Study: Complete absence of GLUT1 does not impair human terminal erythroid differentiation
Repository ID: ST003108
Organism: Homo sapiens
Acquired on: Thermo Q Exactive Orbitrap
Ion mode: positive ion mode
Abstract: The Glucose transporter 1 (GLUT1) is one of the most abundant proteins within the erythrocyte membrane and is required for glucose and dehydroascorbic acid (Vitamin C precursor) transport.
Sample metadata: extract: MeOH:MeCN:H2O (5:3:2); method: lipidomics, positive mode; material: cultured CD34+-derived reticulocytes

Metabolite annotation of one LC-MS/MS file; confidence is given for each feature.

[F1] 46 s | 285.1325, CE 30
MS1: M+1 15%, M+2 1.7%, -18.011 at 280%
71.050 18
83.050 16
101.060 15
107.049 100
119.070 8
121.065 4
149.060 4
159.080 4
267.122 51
C14H21O6+; most likely C14H20O6 as [M+H]+. No structure assigned. Confidence 1.00.
Peak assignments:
  71.050 C4H7O+
  83.050 C5H7O+
  101.060 C5H9O2+
  107.049 C7H7O+
  119.070 C5H11O3+
Possible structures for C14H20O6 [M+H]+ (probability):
  O=C(CCc1ccc(O)cc1)OCC(CO)(CO)CO (in silico), p=18%
  something else, p=82%

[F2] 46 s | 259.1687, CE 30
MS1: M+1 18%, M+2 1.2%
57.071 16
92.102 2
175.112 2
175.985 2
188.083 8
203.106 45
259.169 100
Ion formula C17H23O2+; adduct and structure open. Confidence 0.99.
Peak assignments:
  57.071 C4H9+
  175.112 C12H15O+ (loss of C5H8O)
  203.106 C13H15O2+ (loss of C4H8)
  259.169 C17H23O2+ (precursor)

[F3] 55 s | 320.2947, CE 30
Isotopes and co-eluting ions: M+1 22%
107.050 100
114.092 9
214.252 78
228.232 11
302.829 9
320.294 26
Ion formula C21H38NO+; adduct and structure open. Confidence 0.99.
Peak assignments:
  107.050 C7H7O+
  114.092 C6H12NO+
  228.232 C14H30NO+ (loss of C7H8)
  320.294 C21H38NO+ (precursor)
Possible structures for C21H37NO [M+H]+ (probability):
  2-[(tetradecylamino)methyl]phenol, CCCCCCCCCCCCCCNCc1ccccc1O, p=37%
  4-[(tetradecylamino)methyl]phenol, CCCCCCCCCCCCCCNCc1ccc(O)cc1, p=17%
  N-[(4-heptoxyphenyl)methyl]heptan-1-amine, CCCCCCCNCc1ccc(OCCCCCCC)cc1, p=11%
  N-[(4-octoxyphenyl)methyl]hexan-1-amine, CCCCCCCCOc1ccc(CNCCCCCC)cc1, p=10%
  N-[(4-hexoxyphenyl)methyl]octan-1-amine, CCCCCCCCNCc1ccc(OCCCCCC)cc1, p=6%
  something else, p=19%
